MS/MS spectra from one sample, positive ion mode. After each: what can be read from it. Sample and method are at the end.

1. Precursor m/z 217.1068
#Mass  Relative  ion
55.0543  6.2  C4H7+
69.0698  17.0  C5H9+
83.0490  24.9  C5H7O+
89.0593  6.2  C4H9O2+
101.0596  9.8  C5H9O2+
111.0439  52.2  C6H7O2+
111.1166  8.1  C8H15+
127.0751  5.0  C7H11O2+ (C3H6O3 lost)
129.0695  6.5
137.0596  4.9  C8H9O2+ (C2H8O3 lost)
155.0700  100.0  C8H11O3+ (C2H6O2 lost)
173.0807  86.2  C8H13O4+ (C2H4O lost)
199.0962  9.8  C10H15O4+ (H2O lost)
217.1065  61.5  C10H17O5+ (precursor)
Call: Composition C10H17O5+; not identified further. Confidence 0.99. Elutes at 3.7 min.

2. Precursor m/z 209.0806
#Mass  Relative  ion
55.0179  17.2  C3H3O+
59.0493  100.0  C3H7O+
84.9595  29.7
93.0697  17.0  C7H9+
101.0596  6.5  C5H9O2+
103.0540  17.8  C8H7+
121.0647  46.8  C8H9O+ (C3H4O3 lost)
131.0493  21.1  C9H7O+ (C2H6O3 lost)
145.0283  15.7  C9H5O2+ (C2H8O2 lost)
149.0597  56.3  C9H9O2+ (C2H4O2 lost)
159.0434  6.7  C10H7O2+ (CH6O2 lost)
177.0544  93.8  C10H9O3+ (CH4O lost)
191.0699  32.3  C11H11O3+ (H2O lost)
209.0802  47.0  C11H13O4+ (precursor)
Call: Composition C11H13O4+; not identified further. Confidence 1.00. Elutes at 3.6 min.

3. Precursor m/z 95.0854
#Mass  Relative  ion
61.9336  4.6
65.0386  8.6  C5H5+ (C2H6 lost)
65.9395  5.9
67.0543  82.6  C5H7+ (C2H4 lost)
68.0492  7.2
77.0051  8.5
77.0227  8.2
77.0383  9.7
93.0696  9.1
95.0854  100.0  C7H11+ (precursor)
Call: Composition C7H11+; not identified further. Confidence 1.00. Elutes at 4.1 min.

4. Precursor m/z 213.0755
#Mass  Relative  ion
73.0283  11.8  C3H5O2+
84.9595  8.1
107.0488  6.5  C7H7O+
109.0281  9.0  C6H5O2+
125.0595  10.7  C7H9O2+ (C3H4O3 lost)
141.0544  34.2  C7H9O3+ (C3H4O2 lost)
151.0388  11.5  C8H7O3+ (C2H6O2 lost)
153.0543  7.9  C8H9O3+ (C2H4O2 lost)
154.9668  8.6
165.0549  9.5  C9H9O3+ (CH4O2 lost)
167.0336  100.0  C8H7O4+ (C2H6O lost)
167.0696  8.7  C9H11O3+ (CH2O2 lost)
195.0651  39.3  C10H11O4+ (H2O lost)
213.0754  8.8  C10H13O5+ (precursor)
Call: C10H13O5+; most likely C10H12O5 as [M+H]+. No structure assigned. Confidence 0.95. Elutes at 4.6 min.
Candidates for C10H12O5 [M+H]+, with the chance of each: COc1cc(C(=O)CCO)cc(O)c1O (in silico): 19% | 5-(1,3-dioxolan-2-yl)-3-methoxybenzene-1,2-diol, COc1cc(C2OCCO2)cc(O)c1O: 6% | other: 75%

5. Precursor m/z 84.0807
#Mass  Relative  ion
54.0195  17.0
55.0544  56.1  C4H7+ (CH3N lost)
56.9649  25.8
67.0543  36.5  C5H7+ (NH3 lost)
84.0806  100.0  C5H10N+ (precursor)
Call: Composition C5H10N+; not identified further. Confidence 1.00. Elutes at 5.9 min.

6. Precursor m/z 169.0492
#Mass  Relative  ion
81.0333  5.1  C5H5O+ (C3H4O3 lost)
93.0697  7.6
107.0853  7.5
109.0283  28.0  C6H5O2+ (C2H4O2 lost)
123.1167  5.1
126.0310  13.2  C6H6O3+•
128.9507  4.4
133.1009  5.0
141.0544  100.0  C7H9O3+ (CO lost)
142.0579  6.5
154.0257  9.3
169.0492  67.3  C8H9O4+ (precursor)
Call: Composition C8H9O4+; not identified further. Confidence 1.00. Elutes at 4.5 min.

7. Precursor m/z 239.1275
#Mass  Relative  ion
59.0492  31.0  C3H7O+
91.0543  7.1  C7H7+
105.0333  100.0  C7H5O+
119.0849  5.7  C9H11+
140.0344  4.1
147.0445  5.7
149.0588  6.9  C9H9O2+ (C4H10O2 lost)
151.0388  47.2  C8H7O3+ (C5H12O lost)
163.0753  65.3  C10H11O2+ (C3H8O2 lost)
166.0760  4.2
179.0341  7.0
207.0275  6.5
221.0825  6.6
Call: C13H19O4+; most likely C13H18O4 as [M+H]+. No structure assigned. Confidence 0.94. Elutes at 3.2 min.
Candidates for C13H18O4 [M+H]+, with the chance of each: 2-[2-(2-methoxyethoxy)ethoxy]-1-phenylethanone, COCCOCCOCC(=O)c1ccccc1: 14% | 1-(2-hydroxypropoxy)propan-2-yl benzoate, CC(O)COCC(C)OC(=O)c1ccccc1: 9% | other: 77%

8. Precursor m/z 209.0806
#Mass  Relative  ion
55.0179  10.5  C3H3O+
59.0493  58.8  C3H7O+
84.9595  19.2
91.0540  9.3  C7H7+
93.0697  20.2  C7H9+
103.0539  16.3  C8H7+
121.0645  83.3  C8H9O+ (C3H4O3 lost)
131.0488  20.6  C9H7O+ (C2H6O3 lost)
145.0282  11.0  C9H5O2+ (C2H8O2 lost)
149.0594  70.0  C9H9O2+ (C2H4O2 lost)
177.0543  100.0  C10H9O3+ (CH4O lost)
181.0858  15.8  C10H13O3+ (CO lost)
191.0696  20.8  C11H11O3+ (H2O lost)
209.0797  21.2  C11H13O4+ (precursor)
Call: Composition C11H13O4+; not identified further. Confidence 1.00. Elutes at 4.5 min.

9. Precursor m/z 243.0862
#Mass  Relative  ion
123.0440  4.2  C7H7O2+
137.0596  9.9  C8H9O2+
155.0699  9.4  C8H11O3+ (C3H4O3 lost)
165.0543  6.3  C9H9O3+ (C2H6O3 lost)
179.0700  100.0  C10H11O3+ (CH2O2 + H2O lost)
180.0731  7.7
183.0649  10.9  C9H11O4+ (C2H4O2 lost)
197.0806  12.3  C10H13O4+ (CH2O2 lost)
Call: C11H15O6+; most likely C11H14O6 as [M+H]+. No structure assigned. Confidence 0.99. Elutes at 3.2 min.

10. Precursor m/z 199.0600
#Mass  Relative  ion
69.0698  100.0  C5H9+
74.0964  20.3
79.0540  19.3  C6H7+
96.9609  17.8
107.0490  20.0  C7H7O+ (C2H4O4 lost)
111.1166  61.9
125.0597  16.1  C7H9O2+ (C2H2O3 lost)
128.9503  15.2
135.0439  22.1  C8H7O2+ (CH2O2 + H2O lost)
140.0462  25.9  C7H8O3+•
153.0544  36.6  C8H9O3+ (CH2O2 lost)
181.0133  12.9
181.0491  20.6  C9H9O4+ (H2O lost)
199.0597  41.7  C9H11O5+ (precursor)
Call: C9H11O5+; most likely C9H10O5 as [M+H]+. No structure assigned. Confidence 0.96. Elutes at 3.8 min.
Candidates for C9H10O5 [M+H]+, with the chance of each: Salvianic acid A, O=C(O)C(O)Cc1ccc(O)c(O)c1: 11% | other: 89%

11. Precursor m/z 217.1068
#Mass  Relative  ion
69.0699  14.4  C5H9+
83.0490  24.3  C5H7O+
89.0594  4.7  C4H9O2+
101.0594  9.4  C5H9O2+
111.0438  44.4  C6H7O2+
111.1168  9.8  C8H15+
129.0694  9.5
155.0699  100.0  C8H11O3+ (C2H6O2 lost)
173.0805  87.5  C8H13O4+ (C2H4O lost)
174.0841  4.3
199.0962  7.0  C10H15O4+ (H2O lost)
217.1063  56.4  C10H17O5+ (precursor)
Call: Composition C10H17O5+; not identified further. Confidence 0.99. Elutes at 3.4 min.

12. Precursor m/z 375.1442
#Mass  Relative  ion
73.0467  11.2
75.0434  5.8  C3H7O2+
137.0596  100.0  C8H9O2+
138.0629  6.0
153.0177  13.8  C7H5O4+
161.0598  10.3  C10H9O2+
203.0702  30.5  C12H11O3+
247.0239  32.8  C12H7O6+
248.0276  7.5
265.0356  6.7
275.0182  30.2  C13H7O7+
276.0228  6.5
293.0294  27.3
351.2033  6.4
Call: C20H23O7+; most likely C20H22O7 as [M+H]+. No structure assigned. Confidence 0.93. Elutes at 3.2 min.

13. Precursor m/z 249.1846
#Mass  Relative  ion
113.9635  27.2
118.0775  24.4  C9H10+•
122.9525  10.2
140.9632  13.6
160.1245  6.7
161.0958  100.0  C11H13O+ (C5H12O lost)
162.0996  5.6
163.9789  17.7
176.1192  5.0
207.9690  4.0
Call: Composition C16H25O2+; not identified further. Likely class: Organooxygen compounds. Possibly formed in the source. Confidence 0.97. Elutes at 3.8 min.

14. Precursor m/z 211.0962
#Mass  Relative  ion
91.0540  4.0  C7H7+
93.0698  10.4  C7H9+
121.0646  20.8  C8H9O+ (C3H6O3 lost)
149.0595  46.4  C9H9O2+ (C2H6O2 lost)
161.0591  4.2  C10H9O2+ (CH6O2 lost)
166.0623  5.2
167.0701  100.0  C9H11O3+ (C2H4O lost)
168.0733  5.5
181.0856  32.7  C10H13O3+ (CH2O lost)
Call: Composition C11H15O4+; not identified further. Confidence 1.00. Elutes at 2.7 min.

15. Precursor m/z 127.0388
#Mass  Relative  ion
53.0387  1.3  C4H5+ (C2H2O3 lost)
67.0542  2.6
69.0332  1.2  C4H5O+ (C2H2O2 lost)
69.0696  1.5
71.0489  1.5  C4H7O+ (C2O2 lost)
79.0543  2.1
81.0334  10.1  C5H5O+ (CH2O2 lost)
81.0698  6.3
83.0854  1.9
85.0645  1.8
109.0282  20.3  C6H5O2+ (H2O lost)
109.0644  2.1
109.1009  7.6
127.0387  100.0  C6H7O3+ (precursor)
Call: Composition C6H7O3+; not identified further. Confidence 1.00. Elutes at 2.9 min.

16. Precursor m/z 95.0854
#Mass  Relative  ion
67.0542  79.1  C5H7+ (C2H4 lost)
68.0494  28.9
77.0229  7.1
93.0698  13.2
95.0854  100.0  C7H11+ (precursor)
Call: Composition C7H11+; not identified further. Confidence 0.99. Elutes at 2.7 min.

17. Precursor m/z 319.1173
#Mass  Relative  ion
121.0283  20.4  C7H5O2+
133.0282  20.9  C8H5O2+
137.0595  100.0  C8H9O2+
139.0394  5.6  C7H7O3+
151.0386  17.7  C8H7O3+
157.0497  6.4  C7H9O4+
163.0383  4.7  C9H7O3+
167.0699  70.9  C9H11O3+
Call: C17H19O6+; most likely C17H18O6 as [M+H]+. No structure assigned. Likely class: Stilbenes. Confidence 0.98. Elutes at 4.7 min.

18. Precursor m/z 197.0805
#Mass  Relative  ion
81.0697  8.5  C6H9+
91.0539  8.3  C7H7+
95.0491  4.3  C6H7O+
95.0852  5.2
109.0647  31.3  C7H9O+ (C3H4O3 lost)
113.9634  4.7
119.0489  5.4  C8H7O+ (C2H6O3 lost)
133.0280  14.4
137.0596  100.0  C8H9O2+ (C2H4O2 lost)
138.0631  4.9
147.0443  5.7  C9H7O2+ (CH6O2 lost)
151.0389  13.4  C8H7O3+ (C2H6O lost)
165.0545  22.0  C9H9O3+ (CH4O lost)
197.0810  15.8  C10H13O4+ (precursor)
Call: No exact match. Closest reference: 1-(2,4-dihydroxy-5-methylphenyl)-2-(4-methylphenoxy)ethanone, Cc1ccc(OCC(=O)c2cc(C)c(O)cc2O)cc1 ([M+H]+ 273.1121), shifted by -76.0313 (-C6H4). Ion C10H13O4+, neutral C10H12O4. Treat the relationship as a lead only. Elutes at 4.7 min.

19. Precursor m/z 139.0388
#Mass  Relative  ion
56.9650  40.0
65.0386  27.8  C5H5+ (C2H2O3 lost)
69.0700  17.9
83.0490  41.8  C5H7O+ (C2O2 lost)
84.9595  26.5
93.0334  38.7  C6H5O+ (CH2O2 lost)
93.0697  29.2
95.0488  21.3  C6H7O+ (CO2 lost)
98.9612  33.6
111.0439  100.0  C6H7O2+ (CO lost)
116.9719  16.1
121.0283  27.5  C7H5O2+ (H2O lost)
121.1009  19.6
139.0389  51.5  C7H7O3+ (precursor)
Call: Composition C7H7O3+; not identified further. Confidence 1.00. Elutes at 4.1 min.

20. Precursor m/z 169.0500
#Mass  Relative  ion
81.0699  32.2  C6H9+ (C2O4 lost)
93.0698  72.3
107.0854  72.4
107.9596  18.6
109.0284  100.0  C6H5O2+ (C2H4O2 lost)
109.1011  22.0
123.1167  37.8
128.9512  19.8
133.1011  48.6
137.0233  49.4  C7H5O3+ (CH4O lost)
141.0544  69.2  C7H9O3+ (CO lost)
151.0391  20.0  C8H7O3+ (H2O lost)
151.1116  15.6
169.0494  82.3  C8H9O4+ (precursor)
Call: C8H9O4+; most likely C8H8O4 as [M+H]+. No structure assigned. Confidence 0.98. Elutes at 3.8 min.
Candidates for C8H8O4 [M+H]+, with the chance of each: 2,6-Dimethoxyquinone, COC1=CC(=O)C=C(OC)C1=O: 16% | 2,5-Dimethoxy-1,4-benzoquinone, COC1=CC(=O)C(OC)=CC1=O: 10% | 4,5-dimethoxycyclohexa-3,5-diene-1,2-dione, COC1=CC(=O)C(=O)C=C1OC: 4% | 3,5-dimethoxycyclohexa-3,5-diene-1,2-dione, COC1=CC(=O)C(=O)C(OC)=C1: 4% | other: 66%

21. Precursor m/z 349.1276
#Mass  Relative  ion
98.9382  6.1
153.0181  25.7  C7H5O4+
153.0543  70.5  C8H9O3+
167.0698  100.0  C9H11O3+
180.0056  5.7
247.0909  7.6
299.0906  10.7  C17H15O5+ (CH6O2 lost)
Call: Composition C18H21O7+; not identified further. Confidence 0.98. Elutes at 3.5 min.

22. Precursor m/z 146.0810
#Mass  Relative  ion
59.0492  13.1  C3H7O+ (C3H5NO2 lost)
69.0336  21.8  C4H5O+ (C2H7NO2 lost)
75.0259  11.2
82.0649  19.1  C5H8N+ (CH2O2 + H2O lost)
83.0489  13.5  C5H7O+ (CH5NO2 lost)
85.0282  23.2  C4H5O2+ (C2H7NO lost)
100.0755  95.9  C5H10NO+ (CH2O2 lost)
103.9555  15.2
104.0085  17.7
105.9538  26.5
122.0193  6.5
124.0149  17.5
128.9506  16.8
146.0809  100.0  C6H12NO3+ (precursor)
Call: C6H12NO3+; most likely C6H11NO3 as [M+H]+. No structure assigned. Confidence 0.92. Elutes at 3.8 min.
Candidates for C6H11NO3 [M+H]+, with the chance of each: CN1CC(O)CC1C(=O)O: 4% | O=C(O)C1CCC(O)CN1: 4% | O=C(O)C1CC(O)CCN1: 3% | other: 89%

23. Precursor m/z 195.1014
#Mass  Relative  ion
81.0334  39.9  C5H5O+
89.0595  27.4
107.0490  15.5  C7H7O+ (C4H8O2 lost)
109.9586  17.8
113.9403  18.3
125.0596  51.0  C7H9O2+ (C4H6O lost)
135.0441  19.0  C8H7O2+ (C3H8O lost)
149.0597  56.0  C9H9O2+ (C2H6O lost)
153.0545  100.0  C8H9O3+ (C3H6 lost)
163.0390  19.7
163.0752  75.2  C10H11O2+ (CH4O lost)
177.0543  13.9
177.0909  23.9  C11H13O2+ (H2O lost)
177.1636  26.6
Call: C11H15O3+; most likely C11H14O3 as [M+H]+. No structure assigned. Confidence 0.93. Elutes at 3.3 min.

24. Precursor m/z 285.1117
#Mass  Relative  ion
98.9841  5.9
161.0595  14.6  C10H9O2+
191.0703  7.6  C11H11O3+ (C6H6O lost)
193.0641  4.9  C14H9O+ (C3H8O3 lost)
221.0593  17.0  C15H9O2+ (C2H8O2 lost)
225.0904  46.6  C15H13O2+ (C2H4O2 lost)
253.0853  100.0  C16H13O3+ (CH4O lost)
254.0890  12.1
285.1110  36.5  C17H17O4+ (precursor)
Call: Composition C17H17O4+; not identified further. Confidence 1.00. Elutes at 5.6 min.

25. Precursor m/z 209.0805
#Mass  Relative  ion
55.0180  15.9  C3H3O+
59.0493  36.4
84.9596  30.5
93.0700  23.3  C7H9+
103.0540  18.5  C8H7+
121.0646  51.9  C8H9O+ (C3H4O3 lost)
131.0492  23.6  C9H7O+ (C2H6O3 lost)
140.0344  22.8
145.0277  22.2  C9H5O2+ (C2H8O2 lost)
149.0596  65.9  C9H9O2+ (C2H4O2 lost)
163.0754  7.2
177.0545  100.0  C10H9O3+ (CH4O lost)
191.0700  37.3  C11H11O3+ (H2O lost)
209.0802  44.4  C11H13O4+ (precursor)
Call: Level 3: C11H12O4 | [M+H]+ | Sinapaldehyde or isomer | COc1cc(C=CC=O)cc(OC)c1O. Elutes at 3.3 min.

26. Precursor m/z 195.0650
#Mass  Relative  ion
81.0334  41.3  C5H5O+
89.0596  24.4
107.0490  18.5  C7H7O+ (C3H4O3 lost)
109.9587  16.3
121.1011  13.9
125.0596  43.9  C7H9O2+ (C3H2O2 lost)
135.0440  16.7  C8H7O2+ (C2H4O2 lost)
149.0594  52.6  C9H9O2+ (CH2O2 lost)
153.0545  100.0  C8H9O3+ (C2H2O lost)
163.0390  20.1  C9H7O3+ (CH4O lost)
163.0751  84.3
177.0549  13.0  C10H9O3+ (H2O lost)
177.0910  26.3
177.1634  26.7
Call: Composition C10H11O4+; not identified further. Confidence 1.00. Elutes at 3.1 min.

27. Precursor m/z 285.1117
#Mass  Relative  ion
161.0592  18.0  C10H9O2+
221.0590  18.0  C15H9O2+ (C2H8O2 lost)
225.0906  48.1  C15H13O2+ (C2H4O2 lost)
253.0857  100.0  C16H13O3+ (CH4O lost)
254.0905  9.9
285.1121  31.2  C17H17O4+ (precursor)
Call: Composition C17H17O4+; not identified further. Confidence 1.00. Elutes at 5.9 min.

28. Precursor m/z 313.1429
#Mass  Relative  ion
91.0541  100.0  C7H7+
149.0231  48.2  C8H5O3+
151.0388  18.5  C8H7O3+
Call: Benzyl butyl phthalate, CCCCOC(=O)c1ccccc1C(=O)OCc1ccccc1 or a close isomer (C19H20O4, [M+H]+). Likely class: Benzene and substituted derivatives. Confidence 0.92. Elutes at 4.2 min.
Candidates for C19H20O4 [M+H]+, with the chance of each: Benzyl butyl phthalate, CCCCOC(=O)c1ccccc1C(=O)OCc1ccccc1: 92% | other: 8%

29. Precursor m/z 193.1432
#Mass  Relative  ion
59.0493  100.0  C3H7O+
60.0526  5.0
105.0696  7.2  C8H9+ (CH12O4 lost)
107.9597  9.2
133.0280  4.0
133.0646  11.9
151.9493  4.4
161.0594  12.5
Call: C9H21O4+; most likely C9H20O4 as [M+H]+. No structure assigned. Likely class: Organooxygen compounds. Confidence 0.95. Elutes at 4.5 min.
Candidates for C9H20O4 [M+H]+, with the chance of each: 2-[2-(2-hydroxypropoxy)propoxy]propan-1-ol, CC(O)COC(C)COC(C)CO: 26% | 3-[3-(3-hydroxypropoxy)propoxy]propan-1-ol, OCCCOCCCOCCCO: 3% | other: 71%

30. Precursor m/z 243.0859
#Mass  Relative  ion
123.0438  14.5  C7H7O2+
133.0282  13.6  C8H5O2+
137.0594  22.6  C8H9O2+
140.0465  100.0  C7H8O3+•
155.0699  95.2  C8H11O3+ (C3H4O3 lost)
165.0543  22.7  C9H9O3+ (C2H6O3 lost)
179.0699  12.6  C10H11O3+ (CH2O2 + H2O lost)
180.0414  15.8  C9H8O4+•
181.0491  81.3  C9H9O4+ (C2H6O2 lost)
193.0492  34.8  C10H9O4+ (CH6O2 lost)
195.0647  21.7  C10H11O4+ (CH4O2 lost)
197.0803  8.4  C10H13O4+ (CH2O2 lost)
207.0648  36.6  C11H11O4+ (2 H2O lost)
225.0752  11.9  C11H13O5+ (H2O lost)
Call: C11H15O6+; most likely C11H14O6 as [M+H]+. No structure assigned. Likely class: Organooxygen compounds. Confidence 1.00. Elutes at 4.0 min.
Candidates for C11H14O6 [M+H]+, with the chance of each: 2,3-dihydroxy-1-(4-hydroxy-3,5-dimethoxyphenyl)propan-1-one, COc1cc(C(=O)C(O)CO)cc(OC)c1O: 48% | methyl 2-hydroxy-2-(4-hydroxy-3,5-dimethoxyphenyl)acetate, COC(=O)C(O)c1cc(OC)c(O)c(OC)c1: 4% | other: 48%

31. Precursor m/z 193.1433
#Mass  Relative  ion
59.0493  100.0  C3H7O+
69.0334  5.5  C4H5O+
87.0438  5.1  C4H7O2+
105.0697  8.8  C8H9+ (CH12O4 lost)
107.9597  9.1
133.0283  7.4
133.0645  14.9
133.1009  6.0
161.0595  16.6
Call: C9H21O4+; most likely C9H20O4 as [M+H]+. No structure assigned. Likely class: Organooxygen compounds. Confidence 0.93. Elutes at 3.5 min.
Candidates for C9H20O4 [M+H]+, with the chance of each: 2-[2-(2-hydroxypropoxy)propoxy]propan-1-ol, CC(O)COC(C)COC(C)CO: 26% | 3-[3-(3-hydroxypropoxy)propoxy]propan-1-ol, OCCCOCCCOCCCO: 3% | other: 71%

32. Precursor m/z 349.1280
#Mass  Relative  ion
81.0333  7.2  C5H5O+
125.0600  5.4  C7H9O2+
151.0388  100.0  C8H7O3+
152.0424  13.6
167.0698  13.5  C9H11O3+
169.0496  8.8  C8H9O4+
295.0799  13.6  C14H15O7+ (C4H6 lost)
Call: Ion formula probably C18H21O7+. Confidence 0.59. Elutes at 4.4 min.

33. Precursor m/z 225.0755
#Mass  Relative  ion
73.0647  7.7  C4H9O+
95.0488  8.9  C6H7O+
99.9690  11.6
105.0335  7.3  C7H5O+
123.0439  10.0  C7H7O2+
143.9590  7.6
149.0232  11.1  C8H5O3+ (C3H8O2 lost)
150.0263  20.9
155.0699  14.4  C8H11O3+ (C3H2O2 lost)
165.0549  6.6  C9H9O3+ (C2H4O2 lost)
179.0700  100.0  C10H11O3+ (CH2O2 lost)
180.0746  8.2
183.0649  19.0  C9H11O4+ (C2H2O lost)
207.0650  9.4  C11H11O4+ (H2O lost)
Call: C11H13O5+; most likely C11H12O5 as [M+H]+. No structure assigned. Confidence 0.94. Elutes at 3.2 min.

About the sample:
Listed for the study as a whole: Bacteria, Fungi
MS platform: Q Exactive Plus
Sample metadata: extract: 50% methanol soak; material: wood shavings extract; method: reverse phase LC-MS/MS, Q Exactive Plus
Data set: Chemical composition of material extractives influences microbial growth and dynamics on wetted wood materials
